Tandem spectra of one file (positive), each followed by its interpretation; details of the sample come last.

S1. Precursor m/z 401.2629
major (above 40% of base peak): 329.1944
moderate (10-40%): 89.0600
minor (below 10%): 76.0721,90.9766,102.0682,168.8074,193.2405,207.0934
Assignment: No annotation. Observed at 11.7 min.

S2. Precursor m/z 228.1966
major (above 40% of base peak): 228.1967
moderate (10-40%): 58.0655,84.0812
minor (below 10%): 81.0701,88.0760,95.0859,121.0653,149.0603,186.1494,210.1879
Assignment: C13H26NO2+; most likely C13H25NO2 as [M+H]+. No structure assigned. Observed at 11.8 min.

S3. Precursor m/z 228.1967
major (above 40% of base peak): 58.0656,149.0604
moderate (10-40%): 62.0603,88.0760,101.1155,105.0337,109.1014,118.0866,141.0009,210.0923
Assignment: The ion is C13H26NO2+. Observed at 12.5 min.

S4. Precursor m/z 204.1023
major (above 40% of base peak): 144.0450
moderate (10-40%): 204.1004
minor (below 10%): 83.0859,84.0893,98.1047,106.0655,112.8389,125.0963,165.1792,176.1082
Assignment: Assigned ions: 144.0450 C9H6NO+, 106.0655 C7H8N+, 83.0859 C6H11+. The ion is C12H14NO2+. Observed at 12.8 min.

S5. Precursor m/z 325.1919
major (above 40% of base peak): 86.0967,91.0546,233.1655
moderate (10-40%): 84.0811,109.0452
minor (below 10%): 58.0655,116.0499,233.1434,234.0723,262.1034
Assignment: Assigned ions: 233.1655 C14H21N2O+, 91.0546 C7H7+, 86.0967 C5H12N+, 84.0811 C5H10N+. The ion is C20H25N2O2+. Observed at 13.0 min.

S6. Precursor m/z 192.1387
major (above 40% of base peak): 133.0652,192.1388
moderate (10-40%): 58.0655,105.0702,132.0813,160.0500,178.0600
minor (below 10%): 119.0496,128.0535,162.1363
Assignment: Main product ions: 133.0652 C9H9O+, 132.0813 C9H10N+, 58.0655 C3H8N+. The ion is C12H18NO+. Observed at 13.0 min.

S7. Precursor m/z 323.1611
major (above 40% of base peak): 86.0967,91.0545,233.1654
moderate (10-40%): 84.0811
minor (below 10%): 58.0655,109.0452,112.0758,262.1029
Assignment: Assigned ions: 233.1654 C14H21N2O+, 91.0545 C7H7+, 86.0967 C5H12N+, 84.0811 C5H10N+. C16H23N2O5+; most likely C16H22N2O5 as [M+H]+. No structure assigned. Observed at 13.1 min.

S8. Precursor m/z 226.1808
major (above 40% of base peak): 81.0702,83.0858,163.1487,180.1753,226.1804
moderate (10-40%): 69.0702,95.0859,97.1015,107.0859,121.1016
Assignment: The ion is C13H24NO2+. Observed at 13.4 min.
Chance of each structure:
  13-amino-13-oxotridecanoic acid, NC(=O)CCCCCCCCCCCC(=O)O as [M+H-H2O]+ (in silico), p=9%
  azacyclotetradecane-2,14-dione, O=C1CCCCCCCCCCCC(=O)N1 as [M+H]+, p=3%
  12-(methylamino)-12-oxododecanoic acid, CNC(=O)CCCCCCCCCCC(=O)O as [M+H-H2O]+, p=3%
  not listed, p=85%

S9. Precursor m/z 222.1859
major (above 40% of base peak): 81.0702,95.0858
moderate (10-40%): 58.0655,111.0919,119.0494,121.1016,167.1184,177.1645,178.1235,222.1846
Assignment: Fragment formulas: 178.1235 C11H16NO+, 121.1016 C9H13+, 119.0494 C8H7O+, 95.0858 C7H11+, 81.0702 C6H9+, 58.0655 C3H8N+. The ion is C14H24NO+. Observed at 13.5 min.

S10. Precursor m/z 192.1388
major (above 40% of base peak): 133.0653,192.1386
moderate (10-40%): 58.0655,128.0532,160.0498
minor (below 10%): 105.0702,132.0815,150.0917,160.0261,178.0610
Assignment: The ion is C12H18NO+. Observed at 13.8 min.

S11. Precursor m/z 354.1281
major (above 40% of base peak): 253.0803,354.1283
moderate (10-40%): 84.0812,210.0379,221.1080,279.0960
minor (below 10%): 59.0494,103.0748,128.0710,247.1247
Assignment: C19H20N3O2S+; most likely C19H19N3O2S as [M+H]+. No structure assigned. Observed at 13.9 min.
Chance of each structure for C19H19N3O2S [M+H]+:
  O=C(O)CN1CCN(C2=Nc3ccccc3Sc3ccccc32)CC1 (in silico), p=20%
  not listed, p=80%

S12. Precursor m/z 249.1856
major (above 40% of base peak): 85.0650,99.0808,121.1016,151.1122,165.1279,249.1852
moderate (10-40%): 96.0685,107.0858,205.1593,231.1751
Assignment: C16H25O2+; most likely C16H24O2 as [M+H]+. No structure assigned. Observed at 14.5 min.

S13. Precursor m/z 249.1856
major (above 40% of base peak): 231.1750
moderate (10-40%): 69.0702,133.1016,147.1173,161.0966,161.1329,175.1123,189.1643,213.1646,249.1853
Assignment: C16H25O2+; most likely C16H24O2 as [M+H]+. No structure assigned. Observed at 15.4 min.

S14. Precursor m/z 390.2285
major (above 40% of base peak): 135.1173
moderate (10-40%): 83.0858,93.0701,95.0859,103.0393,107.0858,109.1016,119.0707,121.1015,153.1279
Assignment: Best ion formula, uncertain: C22H32NO5+. Observed at 15.7 min.

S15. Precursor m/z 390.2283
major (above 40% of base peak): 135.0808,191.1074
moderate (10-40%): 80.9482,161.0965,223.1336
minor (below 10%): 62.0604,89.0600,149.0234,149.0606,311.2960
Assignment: Peaks explained: 223.1336 C13H19O3+, 191.1074 C12H15O2+, 135.0808 C9H11O+. C22H32NO5+; most likely C22H28O5 as [M+NH4]+. No structure assigned. Likely class: Benzene and substituted derivatives. Observed at 16.1 min.
Chance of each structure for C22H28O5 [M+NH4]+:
  COCC(O)COc1ccc(C(C)(C)c2ccc(OCC3CO3)cc2)cc1, p=46%
  COC(CO)COc1ccc(C(C)(C)c2ccc(OCC3CO3)cc2)cc1, p=10%
  not listed, p=44%

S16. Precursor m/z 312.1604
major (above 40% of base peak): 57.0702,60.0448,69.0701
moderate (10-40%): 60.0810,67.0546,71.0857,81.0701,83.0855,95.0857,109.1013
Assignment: The ion is C19H22NO3+. Observed at 16.2 min.

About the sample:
Mass spectrometer: Q Exactive
Preparation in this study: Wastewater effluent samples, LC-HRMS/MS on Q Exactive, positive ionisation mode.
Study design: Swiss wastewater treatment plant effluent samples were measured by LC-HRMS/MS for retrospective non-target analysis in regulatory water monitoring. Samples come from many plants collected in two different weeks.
Sample: material: wastewater effluent; method: positive mode LC-MS/MS Q Exactive
Project: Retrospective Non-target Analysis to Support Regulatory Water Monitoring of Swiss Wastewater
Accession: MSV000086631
